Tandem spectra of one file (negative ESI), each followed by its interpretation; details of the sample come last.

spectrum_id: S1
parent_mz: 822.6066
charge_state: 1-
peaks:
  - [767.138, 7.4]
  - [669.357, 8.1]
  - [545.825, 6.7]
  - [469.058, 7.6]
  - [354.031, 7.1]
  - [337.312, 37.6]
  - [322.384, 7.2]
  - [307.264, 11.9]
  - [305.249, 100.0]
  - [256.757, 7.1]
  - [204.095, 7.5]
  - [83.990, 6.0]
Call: C47H85NO8P-; most likely C47H86NO8P as [M-H]-. No structure assigned. Class: Glycerophospholipids.
Peak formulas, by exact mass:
- 305.249 C20H33O2-
- 307.264 C20H35O2-
- 337.312 C22H41O2-

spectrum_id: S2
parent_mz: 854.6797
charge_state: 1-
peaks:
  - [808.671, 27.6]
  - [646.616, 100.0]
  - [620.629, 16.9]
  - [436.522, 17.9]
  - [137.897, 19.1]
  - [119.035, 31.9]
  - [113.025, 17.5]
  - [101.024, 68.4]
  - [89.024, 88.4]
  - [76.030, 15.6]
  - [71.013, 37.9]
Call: The ion is C49H92NO10-.
Peak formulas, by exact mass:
- 71.013 C3H3O2-
- 89.024 C3H5O3-
- 101.024 C4H5O3-
- 113.025 C5H5O3-
- 119.035 C4H7O4-
- 620.629 C45H80-•
- 646.616 C42H80NO3-
- 808.671 C48H90NO8- (loss of CH2O2)

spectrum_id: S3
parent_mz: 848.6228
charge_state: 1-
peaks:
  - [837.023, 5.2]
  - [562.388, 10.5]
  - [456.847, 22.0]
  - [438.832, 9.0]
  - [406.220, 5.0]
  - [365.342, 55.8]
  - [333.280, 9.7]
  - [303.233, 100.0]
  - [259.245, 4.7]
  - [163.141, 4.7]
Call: C49H87NO8P-; most likely C49H88NO8P as [M-H]-. No structure assigned. Class: Glycerophospholipids.
Peak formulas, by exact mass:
- 303.233 C20H31O2-
- 333.280 C22H37O2-
- 365.342 C24H45O2-
- 406.220 C29H28NO-
- 562.388 C29H57NO7P-

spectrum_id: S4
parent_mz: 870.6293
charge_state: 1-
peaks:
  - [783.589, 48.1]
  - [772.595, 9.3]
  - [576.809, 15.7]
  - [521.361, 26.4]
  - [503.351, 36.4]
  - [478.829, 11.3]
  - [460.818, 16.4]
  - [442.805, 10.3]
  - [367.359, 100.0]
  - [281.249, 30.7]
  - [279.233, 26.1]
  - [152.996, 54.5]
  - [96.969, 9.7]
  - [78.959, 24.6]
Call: PS 18:2_24:0, C48H90NO10P, [M-H]-; phosphatidylserine by its class-specific fragments.
Peak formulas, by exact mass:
- 78.959 O3P-
- 96.969 H2O4P-
- 152.996 C3H6O5P-
- 279.233 C18H31O2-
- 281.249 C18H33O2-
- 367.359 C24H47O2-
- 503.351 C27H52O6P-
- 521.361 C27H54O7P-
- 783.589 C45H84O8P- (loss of C3H5NO2)

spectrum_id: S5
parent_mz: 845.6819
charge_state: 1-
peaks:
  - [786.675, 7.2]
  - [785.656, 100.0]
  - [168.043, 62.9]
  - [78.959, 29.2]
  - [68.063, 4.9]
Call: Level 3: SM 41:1;O2 | C46H93N2O6P | [M+HCOO]-.
Peak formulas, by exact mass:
- 78.959 O3P-
- 168.043 C4H11NO4P-
- 785.656 C45H90N2O6P- (loss of C2H4O2)
- 786.675 C46H93NO6P- (loss of CHNO2)

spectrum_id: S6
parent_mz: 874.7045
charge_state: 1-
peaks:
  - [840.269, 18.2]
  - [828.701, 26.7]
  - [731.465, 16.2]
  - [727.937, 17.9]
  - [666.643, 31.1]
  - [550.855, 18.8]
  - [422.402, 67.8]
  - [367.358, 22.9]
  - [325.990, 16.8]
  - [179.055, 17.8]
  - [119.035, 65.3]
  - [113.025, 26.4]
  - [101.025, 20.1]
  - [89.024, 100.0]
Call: The ion is C49H96NO11-.
Peak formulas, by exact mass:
- 89.024 C3H5O3-
- 101.025 C4H5O3-
- 113.025 C5H5O3-
- 119.035 C4H7O4-
- 367.358 C24H47O2-
- 422.402 C27H52NO2-
- 666.643 C42H84NO4-

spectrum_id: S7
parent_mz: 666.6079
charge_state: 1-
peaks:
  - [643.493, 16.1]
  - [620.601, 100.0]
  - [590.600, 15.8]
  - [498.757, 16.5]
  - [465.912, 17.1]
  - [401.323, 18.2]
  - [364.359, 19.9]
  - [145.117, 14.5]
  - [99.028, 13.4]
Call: The ion is C41H80NO5-. Class: Sphingolipids.
Peak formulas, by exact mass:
- 364.359 C24H46NO-
- 620.601 C40H78NO3- (loss of CH2O2)

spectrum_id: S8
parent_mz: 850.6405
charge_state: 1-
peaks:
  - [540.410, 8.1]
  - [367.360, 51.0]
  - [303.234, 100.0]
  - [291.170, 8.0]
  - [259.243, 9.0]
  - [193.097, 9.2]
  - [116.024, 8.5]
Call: C49H89NO8P-; most likely C49H90NO8P as [M-H]-. No structure assigned. Class: Glycerophospholipids.
Peak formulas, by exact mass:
- 259.243 C19H31-
- 303.234 C20H31O2-
- 367.360 C24H47O2-

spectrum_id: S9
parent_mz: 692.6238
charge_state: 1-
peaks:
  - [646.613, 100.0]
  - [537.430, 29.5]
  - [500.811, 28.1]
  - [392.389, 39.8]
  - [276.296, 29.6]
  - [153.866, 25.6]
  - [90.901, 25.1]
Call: The ion is C43H82NO5-.
Peak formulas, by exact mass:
- 392.389 C26H50NO-
- 646.613 C42H80NO3- (loss of CH2O2)

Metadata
Organism or sample type: Homo sapiens
Acquired on: Thermo Q Exactive Orbitrap
Preparation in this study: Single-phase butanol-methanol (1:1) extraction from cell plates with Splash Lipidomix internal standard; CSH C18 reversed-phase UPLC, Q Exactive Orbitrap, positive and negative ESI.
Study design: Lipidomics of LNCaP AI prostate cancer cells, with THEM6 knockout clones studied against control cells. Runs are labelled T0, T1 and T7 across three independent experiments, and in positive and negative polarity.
Extract: butanol-methanol (1:1)
Material: LNCaP AI cells
Method: negative polarity, reversed-phase C18
Strain: LNCaP AI
Data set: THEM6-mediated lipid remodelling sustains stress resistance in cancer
